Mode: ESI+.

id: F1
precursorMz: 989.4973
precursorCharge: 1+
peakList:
  85.0290: 0.07  # C4H5O2+
  129.0551: 0.11  # C6H9O3+
  141.0199: 0.16
  147.0658: 0.19  # C6H11O4+
  163.0607: 0.16  # C6H11O5+
  177.0528: 0.10
  189.1637: 0.14  # C14H21+
  201.1670: 0.07
  203.1793: 0.08  # C15H23+
  205.1597: 0.12  # C14H21O+
  207.0663: 0.07  # C11H11O4+
  219.1761: 0.09  # C15H23O+
  305.0896: 0.12
  331.0849: 0.07
  405.3171: 0.08  # C29H41O+
  411.2919: 0.14  # C27H39O3+
  421.3122: 0.08  # C29H41O2+
  423.3242: 0.15
  425.3426: 0.09  # C29H45O2+
  433.3155: 0.09
  437.3425: 0.13  # C30H45O2+
  439.3233: 0.11  # C29H43O3+
  449.3062: 0.23  # C30H41O3+
  450.3108: 0.10
  451.3225: 0.60  # C30H43O3+
  452.3274: 0.17
  453.3325: 0.07
  455.3546: 0.12  # C30H47O3+
  467.3178: 0.37  # C30H43O4+
  468.3231: 0.19
  469.3334: 1.00  # C30H45O4+
  470.3346: 0.40
  471.3351: 0.11
  485.3274: 0.16  # C30H45O5+
  486.3348: 0.08
  487.3414: 0.19
Assignment: Likely formula C48H76O21 ([M+H]+, ion C48H77O21+). (p = 0.93). tR 4.1 min.

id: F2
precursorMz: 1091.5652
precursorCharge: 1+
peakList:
  85.0296: 0.05  # C4H5O2+
  129.0552: 0.11  # C6H9O3+
  141.0193: 0.16  # C6H5O4+
  147.0657: 0.14  # C6H11O4+
  149.1330: 0.05  # C11H17+
  159.0297: 0.10  # C6H7O5+
  163.0608: 0.08  # C6H11O5+
  177.0405: 0.04  # C6H9O6+
  177.1649: 0.04  # C13H21+
  189.1653: 0.06  # C14H21+
  201.1643: 0.05  # C15H21+
  203.1808: 0.07  # C15H23+
  205.1600: 0.05  # C14H21O+
  207.1751: 0.05  # C14H23O+
  215.1807: 0.05  # C16H23+
  219.1749: 0.06  # C15H23O+
  305.0878: 0.07  # C12H17O9+
  381.3164: 0.08  # C27H41O+
  399.3274: 0.06  # C27H43O2+
  409.3496: 0.06  # C29H45O+
  411.3633: 0.06  # C29H47O+
  421.3480: 0.51  # C30H45O+
  422.3517: 0.15
  423.3617: 0.05
  439.3590: 0.87  # C30H47O2+
  440.3626: 0.27
  441.3653: 0.05
  457.3693: 1.00  # C30H49O3+
  458.3734: 0.32
  459.3768: 0.06
  571.4012: 0.09
  589.4127: 0.11
  590.4169: 0.04
  597.3800: 0.07
  615.3909: 0.10  # C36H55O8+
  633.4028: 0.04  # C36H57O9+
Assignment: Likely formula C53H86O23 ([M+H]+, ion C53H87O23+). (p = 0.99). tR 4.2 min.
Possible structures for C53H86O23 [M+H]+ (probability): Kudzusaponin SA3, CC1OC(OC2C(OC3C(OC4CCC5(C)C(CCC6(C)C5CC=C5C7CC(C)(C)C(O)C(OC8OCC(O)C(O)C8O)C7(C)CCC56C)C4(C)CO)OC(C(=O)O)C(O)C3O)OC(CO)C(O)C2O)C(O)C(O)C1O 0.16; not listed 0.84

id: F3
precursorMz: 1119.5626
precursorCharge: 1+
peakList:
  85.0307: 0.08
  111.0454: 0.11  # C6H7O2+
  129.0556: 0.34  # C6H9O3+
  141.0186: 0.12  # C6H5O4+
  145.0506: 0.10  # C6H9O4+
  147.0664: 0.42  # C6H11O4+
  159.0300: 0.09  # C6H7O5+
  163.0598: 0.15  # C6H11O5+
  187.1495: 0.08  # C14H19+
  189.1644: 0.09  # C14H21+
  201.1645: 0.08  # C15H21+
  205.1581: 0.07
  207.1752: 0.09  # C14H23O+
  215.1801: 0.10  # C16H23+
  233.1538: 0.10  # C15H21O2+
  247.1701: 0.08  # C16H23O2+
  305.0891: 0.14  # C12H17O9+
  309.1195: 0.11  # C12H21O9+
  407.3330: 0.11  # C29H43O+
  413.3049: 0.07
  421.3475: 0.11  # C30H45O+
  425.3432: 0.08  # C29H45O2+
  435.3279: 0.32  # C30H43O2+
  436.3290: 0.09
  437.3415: 0.08  # C30H45O2+
  439.3596: 0.26  # C30H47O2+
  440.3603: 0.09
  441.3407: 0.09
  453.3370: 1.00  # C30H45O3+
  454.3413: 0.24
  455.3456: 0.12
  457.3677: 0.07  # C30H49O3+
  471.3487: 0.60  # C30H47O4+
  472.3547: 0.20
  473.3289: 0.09  # C29H45O5+
  599.3973: 0.11
Assignment: Likely formula C54H86O24 ([M+H]+, ion C54H87O24+). (p = 0.93). tR 4.2 min.

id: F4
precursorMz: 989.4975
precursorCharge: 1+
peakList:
  85.0297: 0.05  # C4H5O2+
  129.0556: 0.10  # C6H9O3+
  141.0193: 0.14  # C6H5O4+
  147.0663: 0.13  # C6H11O4+
  149.1336: 0.07  # C11H17+
  159.0300: 0.08  # C6H7O5+
  163.0612: 0.07  # C6H11O5+
  177.1658: 0.06
  189.1647: 0.07  # C14H21+
  201.1650: 0.06  # C15H21+
  203.1804: 0.06  # C15H23+
  215.1808: 0.05  # C16H23+
  305.0870: 0.06  # C12H17O9+
  367.2998: 0.06  # C26H39O+
  395.3327: 0.08  # C28H43O+
  405.3169: 0.07  # C29H41O+
  407.3334: 0.09  # C29H43O+
  411.2904: 0.15  # C27H39O3+
  423.3277: 0.19  # C29H43O2+
  424.3310: 0.06
  425.3410: 0.06
  433.3116: 0.05  # C30H41O2+
  439.3213: 0.17  # C29H43O3+
  440.3254: 0.07
  441.3378: 0.30  # C29H45O3+
  442.3417: 0.08
  451.3224: 0.27  # C30H43O3+
  452.3273: 0.09
  457.3334: 0.08  # C29H45O4+
  469.3326: 1.00  # C30H45O4+
  470.3368: 0.32
  471.3400: 0.06
  487.3434: 0.59  # C30H47O5+
  488.3461: 0.19
  627.3530: 0.05  # C36H51O9+
  645.3645: 0.08  # C36H53O10+
Assignment: Likely formula C48H76O21 ([M+H]+, ion C48H77O21+). (p = 0.98). tR 4.3 min.

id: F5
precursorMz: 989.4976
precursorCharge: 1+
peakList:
  85.0298: 0.07
  129.0555: 0.12  # C6H9O3+
  141.0194: 0.18  # C6H5O4+
  145.0504: 0.09  # C6H9O4+
  147.0665: 0.12  # C6H11O4+
  149.1332: 0.09  # C11H17+
  159.0300: 0.08  # C6H7O5+
  163.0609: 0.11  # C6H11O5+
  177.1641: 0.08  # C13H21+
  189.1653: 0.10  # C14H21+
  201.1650: 0.09  # C15H21+
  203.1794: 0.10  # C15H23+
  215.1795: 0.07  # C16H23+
  293.1743: 0.06
  305.0878: 0.06  # C12H17O9+
  367.3010: 0.07  # C26H39O+
  395.3323: 0.09  # C28H43O+
  405.3147: 0.06
  407.3325: 0.10  # C29H43O+
  411.2904: 0.12  # C27H39O3+
  423.3280: 0.21  # C29H43O2+
  424.3309: 0.07
  433.3116: 0.08  # C30H41O2+
  439.3219: 0.19  # C29H43O3+
  440.3259: 0.08
  441.3371: 0.29  # C29H45O3+
  442.3412: 0.09
  451.3222: 0.29  # C30H43O3+
  452.3269: 0.10
  457.3324: 0.10  # C29H45O4+
  469.3327: 1.00  # C30H45O4+
  470.3365: 0.31
  471.3419: 0.07
  487.3431: 0.54  # C30H47O5+
  488.3466: 0.17
  645.3657: 0.09  # C36H53O10+
Assignment: Likely formula C48H76O21 ([M+H]+, ion C48H77O21+). (p = 0.95). tR 4.4 min.

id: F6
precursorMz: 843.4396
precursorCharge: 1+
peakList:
  135.1176: 0.08  # C10H15+
  141.0188: 0.46  # C6H5O4+
  145.0505: 0.10  # C6H9O4+
  147.1173: 0.08  # C11H15+
  149.1336: 0.17  # C11H17+
  159.0300: 0.14  # C6H7O5+
  163.0612: 0.12  # C6H11O5+
  163.1487: 0.08  # C12H19+
  175.1487: 0.09  # C13H19+
  177.1643: 0.16  # C13H21+
  189.1642: 0.15  # C14H21+
  201.1646: 0.13  # C15H21+
  203.1812: 0.16  # C15H23+
  207.1750: 0.09  # C14H23O+
  219.1746: 0.08  # C15H23O+
  293.1769: 0.09  # C17H25O4+
  367.3015: 0.10  # C26H39O+
  395.3329: 0.13  # C28H43O+
  405.3157: 0.12  # C29H41O+
  407.3334: 0.14  # C29H43O+
  411.2905: 0.17  # C27H39O3+
  423.3273: 0.28  # C29H43O2+
  424.3305: 0.09
  433.3112: 0.11  # C30H41O2+
  439.3221: 0.25  # C29H43O3+
  440.3242: 0.08
  441.3370: 0.35  # C29H45O3+
  442.3406: 0.11
  451.3220: 0.34  # C30H43O3+
  452.3257: 0.11
  457.3330: 0.20  # C29H45O4+
  458.3334: 0.08
  469.3326: 1.00  # C30H45O4+
  470.3352: 0.33
  487.3434: 0.44  # C30H47O5+
  488.3460: 0.16
Assignment: Likely formula C42H66O17 ([M+H]+, ion C42H67O17+). (p = 0.91). tR 4.4 min.

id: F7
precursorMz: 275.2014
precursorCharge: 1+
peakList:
  79.0556: 0.15
  81.0707: 0.17  # C6H9+ (loss of C12H18O2)
  91.0545: 0.70  # C7H7+ (loss of C11H20O2)
  93.0708: 0.42  # C7H9+ (loss of C11H18O2)
  95.0860: 0.11  # C7H11+ (loss of C11H16O2)
  103.0528: 0.07
  105.0705: 1.00  # C8H9+ (loss of C10H18O2)
  106.0737: 0.10
  107.0869: 0.26  # C8H11+ (loss of C10H16O2)
  117.0697: 0.26  # C9H9+ (loss of C9H18O2)
  119.0865: 0.64  # C9H11+ (loss of C9H16O2)
  120.0894: 0.07
  121.0646: 0.07  # C8H9O+ (loss of C10H18O)
  121.1005: 0.06
  123.0762: 0.07
  130.0778: 0.07
  131.0868: 0.33  # C10H11+ (loss of C8H16O2)
  132.0912: 0.09
  133.1014: 0.72  # C10H13+ (loss of C8H14O2)
  135.1144: 0.09
  145.1015: 0.20  # C11H13+ (loss of C7H14O2)
  147.0800: 0.06
  147.1169: 0.42  # C11H15+ (loss of C7H12O2)
  148.1198: 0.08
  149.0967: 0.11  # C10H13O+ (loss of C8H14O)
  155.0855: 0.09
  157.0992: 0.06
  159.1180: 0.24  # C12H15+ (loss of C6H12O2)
  161.1351: 0.12
  163.1110: 0.16
  169.1030: 0.10
  171.1163: 0.08
  173.1342: 0.09
  229.1975: 0.07
  273.0658: 0.10
  275.2020: 0.37  # C18H27O2+ (precursor)
Assignment: Composition C18H27O2+; not identified further. (p = 1.00). tR 4.6 min.

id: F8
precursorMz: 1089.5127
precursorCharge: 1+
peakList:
  111.0448: 0.05  # C6H7O2+
  115.0396: 0.05  # C5H7O3+
  129.0553: 0.06  # C6H9O3+
  147.0655: 0.13  # C6H11O4+
  203.1804: 0.04  # C15H23+
  225.0758: 0.09  # C11H13O5+
  243.0870: 0.09  # C11H15O6+
  261.0982: 0.04  # C11H17O7+
  279.1083: 0.22  # C11H19O8+
  393.3173: 0.07  # C28H41O+
  395.3326: 0.05  # C28H43O+
  411.3273: 0.08  # C28H43O2+
  413.3411: 0.05
  421.3121: 0.07  # C29H41O2+
  439.3221: 0.22  # C29H43O3+
  440.3255: 0.06
  457.3327: 1.00  # C29H45O4+
  458.3361: 0.32
  459.3386: 0.05
  485.3275: 0.04  # C30H45O5+
  503.3377: 0.04  # C30H47O6+
  567.3699: 0.05
Assignment: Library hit: 3-GluA-28-Xyl(1-4)Rha(1-2)Ara Medicagenic acid (NMR); C52H80O24; [M+H]+; CC1OC(OC2C(OC(=O)C34CCC(C)(C)CC3C3=CCC5C6(C)CC(O)C(OC7OC(C(=O)O)C(O)C(O)C7O)C(C)(C(=O)O)C6CCC5(C)C3(C)CC4)OCC(O)C2O)C(O)C(O)C1OC1OCC(O)C(O)C1O. No standard was run, so an isomer is possible. tR 4.6 min.

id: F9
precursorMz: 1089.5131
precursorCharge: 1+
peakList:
  97.0290: 0.04  # C5H5O2+
  111.0447: 0.05  # C6H7O2+
  115.0399: 0.05  # C5H7O3+
  129.0546: 0.07  # C6H9O3+
  133.0503: 0.04  # C5H9O4+
  147.0661: 0.14  # C6H11O4+
  187.1480: 0.04  # C14H19+
  203.1807: 0.05  # C15H23+
  225.0757: 0.09  # C11H13O5+
  243.0878: 0.09  # C11H15O6+
  261.0975: 0.05  # C11H17O7+
  279.1081: 0.24  # C11H19O8+
  305.0870: 0.04
  393.3180: 0.08  # C28H41O+
  394.3218: 0.03
  395.3317: 0.06  # C28H43O+
  411.3276: 0.08  # C28H43O2+
  413.3435: 0.04  # C28H45O2+
  421.3121: 0.08  # C29H41O2+
  439.3217: 0.21  # C29H43O3+
  440.3244: 0.07
  457.3330: 1.00  # C29H45O4+
  458.3355: 0.33
  459.3393: 0.06
  485.3282: 0.04  # C30H45O5+
  503.3388: 0.05  # C30H47O6+
  567.3679: 0.07
Assignment: Level 2: 3-GluA-28-Xyl(1-4)Rha(1-2)Ara Medicagenic acid (NMR) | C52H80O24 | [M+H]+ | CC1OC(OC2C(OC(=O)C34CCC(C)(C)CC3C3=CCC5C6(C)CC(O)C(OC7OC(C(=O)O)C(O)C(O)C7O)C(C)(C(=O)O)C6CCC5(C)C3(C)CC4)OCC(O)C2O)C(O)C(O)C1OC1OCC(O)C(O)C1O A positional isomer or stereoisomer could give the same spectrum. tR 4.6 min.

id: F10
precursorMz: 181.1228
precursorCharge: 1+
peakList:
  77.0394: 0.09  # C6H5+ (loss of C5H12O2)
  79.0549: 0.20  # C6H7+ (loss of C5H10O2)
  81.0705: 0.11  # C6H9+ (loss of C5H8O2)
  91.0551: 0.46  # C7H7+ (loss of C4H10O2)
  93.0708: 0.58  # C7H9+ (loss of C4H8O2)
  94.0754: 0.05
  95.0865: 0.23  # C7H11+ (loss of C4H6O2)
  97.0665: 0.08
  103.0548: 0.08  # C8H7+ (loss of C3H10O2)
  105.0707: 0.57  # C8H9+ (loss of C3H8O2)
  106.0764: 0.05
  107.0507: 0.05
  107.0862: 1.00  # C8H11+ (loss of C3H6O2)
  108.0894: 0.07
  111.0448: 0.06  # C6H7O2+ (loss of C5H10)
  111.0808: 0.05  # C7H11O+ (loss of C4H6O)
  115.0545: 0.05  # C9H7+ (loss of C2H10O2)
  117.0695: 0.07  # C9H9+ (loss of C2H8O2)
  119.0862: 0.27  # C9H11+ (loss of C2H6O2)
  120.0933: 0.08
  121.0654: 0.30  # C8H9O+ (loss of C3H8O)
  121.1021: 0.43  # C9H13+ (loss of C2H4O2)
  122.1045: 0.06
  123.0815: 0.06  # C8H11O+ (loss of C3H6O)
  129.0700: 0.05  # C10H9+ (loss of CH8O2)
  130.0784: 0.11  # C10H10+•
  135.0806: 0.06  # C9H11O+ (loss of C2H6O)
  135.1175: 0.72  # C10H15+ (loss of CH2O2)
  136.1213: 0.07
  139.0760: 0.15  # C8H11O2+ (loss of C3H6)
  145.1025: 0.30  # C11H13+ (loss of 2 H2O)
  148.0905: 0.06
  153.1276: 0.05  # C10H17O+ (loss of CO)
  163.1120: 0.50  # C11H15O+ (loss of H2O)
  164.1152: 0.06
  181.1227: 0.39  # C11H17O2+ (precursor)
Assignment: Composition C11H17O2+; not identified further. (p = 1.00). tR 4.7 min.

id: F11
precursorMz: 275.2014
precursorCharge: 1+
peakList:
  79.0554: 0.31  # C6H7+ (loss of C12H20O2)
  81.0712: 0.13  # C6H9+ (loss of C12H18O2)
  83.0870: 0.09
  91.0549: 0.44  # C7H7+ (loss of C11H20O2)
  93.0703: 0.47  # C7H9+ (loss of C11H18O2)
  95.0499: 0.08  # C6H7O+ (loss of C12H20O)
  95.0868: 0.29  # C7H11+ (loss of C11H16O2)
  105.0702: 1.00  # C8H9+ (loss of C10H18O2)
  107.0866: 0.45  # C8H11+ (loss of C10H16O2)
  109.0641: 0.08
  117.0704: 0.30  # C9H9+ (loss of C9H18O2)
  119.0866: 0.90  # C9H11+ (loss of C9H16O2)
  121.1028: 0.20
  123.0814: 0.12  # C8H11O+ (loss of C10H16O)
  129.0694: 0.14  # C10H9+ (loss of C8H18O2)
  131.0860: 0.55  # C10H11+ (loss of C8H16O2)
  133.1016: 0.67  # C10H13+ (loss of C8H14O2)
  134.1061: 0.14
  135.0796: 0.19
  135.1188: 0.26
  143.0846: 0.16
  145.1015: 0.37  # C11H13+ (loss of C7H14O2)
  147.0807: 0.09  # C10H11O+ (loss of C8H16O)
  147.1179: 0.57  # C11H15+ (loss of C7H12O2)
  149.0971: 0.23  # C10H13O+ (loss of C8H14O)
  149.1335: 0.12  # C11H17+ (loss of C7H10O2)
  151.1107: 0.09
  157.1011: 0.14  # C12H13+ (loss of C6H14O2)
  159.1175: 0.18  # C12H15+ (loss of C6H12O2)
  161.0985: 0.12
  161.1328: 0.26  # C12H17+ (loss of C6H10O2)
  163.1128: 0.23  # C11H15O+ (loss of C7H12O)
  169.1007: 0.10
  173.1323: 0.15  # C13H17+ (loss of C5H10O2)
  181.1244: 0.09
  275.1996: 0.39  # C18H27O2+ (precursor)
Assignment: Composition C18H27O2+; not identified further. (p = 1.00). tR 4.7 min.

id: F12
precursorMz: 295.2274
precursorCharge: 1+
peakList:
  79.0558: 0.33
  81.0710: 0.35  # C6H9+
  83.0861: 0.21  # C6H11+
  91.0546: 0.51  # C7H7+
  93.0703: 0.39  # C7H9+
  95.0504: 0.29  # C6H7O+
  95.0863: 0.44  # C7H11+
  97.1020: 0.23  # C7H13+ (loss of C11H18O3)
  105.0702: 1.00  # C8H9+ (loss of C10H22O3)
  107.0868: 0.56  # C8H11+ (loss of C10H20O3)
  109.1030: 0.24
  117.0337: 0.25  # C8H5O+ (loss of C10H26O2)
  117.0701: 0.16  # C9H9+ (loss of C9H22O3)
  119.0861: 0.46  # C9H11+ (loss of C9H20O3)
  121.1018: 0.42  # C9H13+ (loss of C9H18O3)
  123.0804: 0.25  # C8H11O+ (loss of C10H20O2)
  125.0964: 0.17  # C8H13O+ (loss of C10H18O2)
  131.0858: 0.43  # C10H11+ (loss of C8H20O3)
  133.1019: 0.56  # C10H13+ (loss of C8H18O3)
  135.1175: 0.26  # C10H15+ (loss of C8H16O3)
  137.0961: 0.16  # C9H13O+ (loss of C9H18O2)
  145.0296: 0.53
  145.1009: 0.25  # C11H13+ (loss of C7H18O3)
  147.1181: 0.41  # C11H15+ (loss of C7H16O3)
  149.0607: 0.16  # C9H9O2+ (loss of C9H22O)
  149.0964: 0.21  # C10H13O+ (loss of C8H18O2)
  151.1124: 0.59  # C10H15O+ (loss of C8H16O2)
  157.1015: 0.17  # C12H13+ (loss of C6H18O3)
  159.1190: 0.20
  161.1322: 0.23  # C12H17+ (loss of C6H14O3)
  163.1126: 0.33  # C11H15O+ (loss of C7H16O2)
  165.1286: 0.28  # C11H17O+ (loss of C7H14O2)
  177.0554: 0.72
  179.1421: 0.19
  275.2035: 0.16
  277.2173: 0.25  # C18H29O2+ (loss of H2O)
Assignment: Composition C18H31O3+; not identified further. (p = 1.00). tR 4.7 min.

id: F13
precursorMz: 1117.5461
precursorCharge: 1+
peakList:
  127.0392: 0.32  # C6H7O3+
  141.0183: 0.09  # C6H5O4+
  145.0498: 1.00  # C6H9O4+
  149.1344: 0.10
  163.0612: 0.62  # C6H11O5+
  177.1650: 0.11  # C13H21+
  187.0600: 0.08  # C8H11O5+
  189.1660: 0.15
  203.1799: 0.35  # C15H23+
  205.0711: 0.16  # C8H13O6+
  207.1755: 0.16  # C14H23O+
  221.1922: 0.09
  226.0730: 0.24
  235.1660: 0.09
  249.1818: 0.09
  271.0801: 0.20
  289.0929: 0.32  # C12H17O8+
  307.1032: 0.93  # C12H19O9+
  308.1071: 0.16
  391.3407: 0.13
  397.3120: 0.14  # C27H41O2+
  409.3479: 0.55  # C29H45O+
  410.3560: 0.21  # C29H46O+•
  425.3425: 0.16  # C29H45O2+
  427.3574: 0.14  # C29H47O2+
  437.3424: 0.62  # C30H45O2+
  438.3453: 0.28
  439.3560: 0.12
  455.3521: 0.72  # C30H47O3+
  456.3529: 0.29
  469.3296: 0.08
  473.3648: 0.08  # C30H49O4+
  567.3740: 0.09
  613.3806: 0.10
  631.3801: 0.08
  761.4521: 0.08  # C42H65O12+
Assignment: Composition C54H85O24+; not identified further. (p = 0.99). tR 4.8 min.

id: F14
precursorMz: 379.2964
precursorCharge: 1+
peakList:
  72.0824: 0.12
  81.0704: 0.15  # C6H9+
  91.0551: 0.11  # C7H7+
  93.0707: 0.12  # C7H9+
  105.0710: 0.12  # C8H9+
  119.0850: 0.12  # C9H11+
  123.1168: 0.14  # C9H15+
  129.0705: 0.18  # C10H9+
  135.0797: 0.15
  143.0857: 0.13  # C11H11+
  145.1009: 0.11  # C11H13+
  147.0809: 0.45  # C10H11O+
  147.1167: 0.11  # C11H15+
  151.0754: 0.38  # C9H11O2+
  157.1019: 0.14  # C12H13+
  161.0961: 0.25  # C11H13O+
  163.0759: 0.45  # C10H11O2+
  171.1170: 0.15  # C13H15+
  175.0757: 0.41  # C11H11O2+
  175.1124: 0.35  # C12H15O+
  185.0964: 0.23  # C13H13O+ (loss of C9H26N2O2)
  189.0910: 0.15  # C12H13O2+ (loss of C10H26N2O)
  189.1285: 0.20  # C13H17O+ (loss of C9H22N2O2)
  199.1126: 0.18  # C14H15O+ (loss of C8H24N2O2)
  203.1069: 0.19  # C13H15O2+ (loss of C9H24N2O)
  206.1187: 0.14  # C12H16NO2+ (loss of C10H23NO)
  227.1809: 0.20
  245.1901: 0.45  # C17H25O+ (loss of C5H14N2O2)
  255.1758: 0.16
  273.1849: 0.39
  290.2136: 0.15  # C18H28NO2+ (loss of C4H11NO)
  344.2591: 1.00  # C22H34NO2+ (loss of H2O + NH3)
  345.2621: 0.21
  361.2860: 0.82  # C22H37N2O2+ (loss of H2O)
  362.2884: 0.17
  379.2968: 0.11  # C22H39N2O3+ (precursor)
Assignment: Ion formula probably C22H39N2O3+. (p = 0.54). tR 4.9 min.

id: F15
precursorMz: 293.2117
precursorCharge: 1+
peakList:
  79.0553: 0.41  # C6H7+
  81.0720: 0.15
  91.0547: 0.43  # C7H7+
  93.0704: 0.39  # C7H9+
  95.0869: 0.16
  105.0703: 0.57  # C8H9+ (loss of C10H20O3)
  107.0863: 1.00  # C8H11+ (loss of C10H18O3)
  109.1023: 0.09  # C8H13+ (loss of C10H16O3)
  117.0710: 0.17  # C9H9+ (loss of C9H20O3)
  119.0859: 0.34  # C9H11+ (loss of C9H18O3)
  121.1028: 0.09
  123.0799: 0.14
  125.0954: 0.09
  129.0691: 0.09
  131.0867: 0.19  # C10H11+ (loss of C8H18O3)
  133.1024: 0.31  # C10H13+ (loss of C8H16O3)
  135.0799: 0.10
  143.0862: 0.10  # C11H11+ (loss of C7H18O3)
  145.1013: 0.27  # C11H13+ (loss of C7H16O3)
  147.0825: 0.09
  147.1183: 0.29  # C11H15+ (loss of C7H14O3)
  149.0970: 0.12  # C10H13O+ (loss of C8H16O2)
  151.0759: 0.09  # C9H11O2+ (loss of C9H18O)
  157.1007: 0.10
  159.1166: 0.24  # C12H15+ (loss of C6H14O3)
  161.0976: 0.08  # C11H13O+ (loss of C7H16O2)
  161.1348: 0.13
  163.1115: 0.08  # C11H15O+ (loss of C7H14O2)
  173.1336: 0.08  # C13H17+ (loss of C5H12O3)
  175.1100: 0.07
  185.1317: 0.17
  203.1435: 0.09  # C14H19O+ (loss of C4H10O2)
  246.2224: 0.23
  247.2255: 0.09
  274.2179: 0.11
  275.2027: 0.23  # C18H27O2+ (loss of H2O)
Assignment: Likely formula C18H28O3 ([M+H]+, ion C18H29O3+). (p = 0.76). tR 5.0 min.

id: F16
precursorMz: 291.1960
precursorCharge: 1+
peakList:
  79.0556: 0.26
  81.0709: 0.18  # C6H9+
  91.0553: 0.68  # C7H7+
  93.0707: 0.48  # C7H9+ (loss of C11H18O3)
  95.0855: 0.28  # C7H11+ (loss of C11H16O3)
  105.0701: 0.74  # C8H9+ (loss of C10H18O3)
  107.0512: 0.24
  107.0862: 1.00  # C8H11+ (loss of C10H16O3)
  109.0647: 0.28  # C7H9O+ (loss of C11H18O2)
  109.1018: 0.19  # C8H13+ (loss of C10H14O3)
  111.0812: 0.16  # C7H11O+ (loss of C11H16O2)
  117.0705: 0.26  # C9H9+ (loss of C9H18O3)
  119.0865: 0.36  # C9H11+ (loss of C9H16O3)
  121.0655: 0.21  # C8H9O+ (loss of C10H18O2)
  121.1018: 0.30  # C9H13+ (loss of C9H14O3)
  123.0806: 0.22  # C8H11O+ (loss of C10H16O2)
  129.0689: 0.34
  131.0850: 0.30
  133.1020: 0.36  # C10H13+ (loss of C8H14O3)
  135.0814: 0.33  # C9H11O+ (loss of C9H16O2)
  143.0852: 0.22  # C11H11+ (loss of C7H16O3)
  145.1012: 0.32  # C11H13+ (loss of C7H14O3)
  147.0802: 0.16  # C10H11O+ (loss of C8H16O2)
  147.1170: 0.48  # C11H15+ (loss of C7H12O3)
  149.0969: 0.25  # C10H13O+ (loss of C8H14O2)
  151.0768: 0.72  # C9H11O2+ (loss of C9H16O)
  157.1031: 0.13
  159.1194: 0.34
  161.0966: 0.20  # C11H13O+ (loss of C7H14O2)
  161.1322: 0.17  # C12H17+ (loss of C6H10O3)
  171.1162: 0.15
  173.1333: 0.16  # C13H17+ (loss of C5H10O3)
  189.1278: 0.20  # C13H17O+ (loss of C5H10O2)
  191.1450: 0.15
  207.1366: 0.46
  275.1998: 0.22
Assignment: Composition C18H27O3+; not identified further. (p = 1.00). tR 5.1 min.
Possible structures for C18H26O3 [M+H]+ (probability): CCC=CC=C1C(=O)C=CC1CCCCCCCC(=O)O 0.22; not listed 0.78

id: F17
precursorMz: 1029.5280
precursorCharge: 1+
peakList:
  85.0294: 0.03
  129.0551: 0.06  # C6H9O3+
  141.0187: 0.10  # C6H5O4+
  147.0663: 0.09  # C6H11O4+
  159.0287: 0.05  # C6H7O5+
  163.0609: 0.05  # C6H11O5+
  175.1499: 0.03
  177.1648: 0.06  # C13H21+
  189.1651: 0.05  # C14H21+
  201.1638: 0.05  # C15H21+
  203.1800: 0.08  # C15H23+
  205.1596: 0.04  # C14H21O+
  215.1802: 0.03
  217.1958: 0.09  # C16H25+
  229.1954: 0.03
  243.2120: 0.05  # C18H27+
  305.0878: 0.03
  365.3214: 0.05  # C27H41+
  405.3517: 0.22  # C30H45+
  406.3547: 0.07
  423.3627: 1.00  # C30H47O+
  424.3663: 0.35
  425.3695: 0.05
  509.3639: 0.07  # C33H49O4+
  527.3737: 0.07
  581.3843: 0.08  # C36H53O6+
  582.3900: 0.04
  599.3926: 0.05
Assignment: [M+H]+ of C51H80O21: Pisumsaponin I, CC1OC(OC2C(OC3C(OC4CCC5(C)C(CCC6(C)C5CC=C5C7CC(C)(C)CC(OC(=O)CC(=O)O)C7(C)CCC56C)C4(C)CO)OC(C(=O)O)C(O)C3O)OC(CO)C(O)C2O)C(O)C(O)C1O, or an isomer much like it. (p = 0.92). tR 5.1 min.
Possible structures for C51H80O21 [M+H]+ (probability): 3-(4'O-Malonyl)Rha(1-2)Gal(1-2)GluA-Soyasaponenol B( NMR), CC1OC(OC2C(OC3C(OC4CCC5(C)C(CCC6(C)C5CC=C5C7CC(C)(C)CC(O)C7(C)CCC56C)C4(C)CO)OC(C(=O)O)C(O)C3O)OC(CO)C(O)C2O)C(O)C(O)C1OC(=O)CC(=O)O 0.30; Pisumsaponin I, CC1OC(OC2C(OC3C(OC4CCC5(C)C(CCC6(C)C5CC=C5C7CC(C)(C)CC(OC(=O)CC(=O)O)C7(C)CCC56C)C4(C)CO)OC(C(=O)O)C(O)C3O)OC(CO)C(O)C2O)C(O)C(O)C1O 0.15; not listed 0.55

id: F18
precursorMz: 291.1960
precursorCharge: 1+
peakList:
  79.0559: 0.25
  81.0714: 0.20
  91.0546: 0.66  # C7H7+
  93.0703: 0.32  # C7H9+ (loss of C11H18O3)
  95.0857: 0.16  # C7H11+ (loss of C11H16O3)
  105.0712: 0.75  # C8H9+ (loss of C10H18O3)
  107.0493: 0.16  # C7H7O+ (loss of C11H20O2)
  107.0848: 0.33
  109.0650: 0.32  # C7H9O+ (loss of C11H18O2)
  117.0702: 0.57  # C9H9+ (loss of C9H18O3)
  119.0864: 0.68  # C9H11+ (loss of C9H16O3)
  121.0652: 0.25  # C8H9O+ (loss of C10H18O2)
  121.1016: 0.27  # C9H13+ (loss of C9H14O3)
  123.0810: 0.14  # C8H11O+ (loss of C10H16O2)
  128.0633: 0.18  # C10H8+•
  129.0708: 0.43  # C10H9+ (loss of C8H18O3)
  131.0856: 0.60  # C10H11+ (loss of C8H16O3)
  133.0643: 0.16
  133.1018: 0.29  # C10H13+ (loss of C8H14O3)
  135.0810: 1.00  # C9H11O+ (loss of C9H16O2)
  143.0860: 0.36  # C11H11+ (loss of C7H16O3)
  145.1014: 0.38  # C11H13+ (loss of C7H14O3)
  147.0815: 0.46  # C10H11O+ (loss of C8H16O2)
  147.1169: 0.16  # C11H15+ (loss of C7H12O3)
  149.0970: 0.44  # C10H13O+ (loss of C8H14O2)
  157.1023: 0.29  # C12H13+ (loss of C6H14O3)
  159.0809: 0.16  # C11H11O+ (loss of C7H16O2)
  159.1159: 0.24
  161.0972: 0.49  # C11H13O+ (loss of C7H14O2)
  163.1122: 0.19  # C11H15O+ (loss of C7H12O2)
  171.1183: 0.18  # C13H15+ (loss of C5H12O3)
  199.1501: 0.16
  217.1580: 0.19
  249.1497: 0.13  # C15H21O3+ (loss of C3H6)
  273.1866: 0.39  # C18H25O2+ (loss of H2O)
  291.1976: 0.18  # C18H27O3+ (precursor)
Assignment: Composition C18H27O3+; not identified further. (p = 1.00). tR 5.1 min.
Possible structures for C18H26O3 [M+H]+ (probability): CCC=CC=C1C(=O)C=CC1CCCCCCCC(=O)O 0.22; not listed 0.78

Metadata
Organism listed for the study: Rhinoceros
Acquired on: maXis
Preparation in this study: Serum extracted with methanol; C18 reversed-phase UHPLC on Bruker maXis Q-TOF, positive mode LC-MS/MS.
Title: SD Zoo - Rhino serum - 2020
Repository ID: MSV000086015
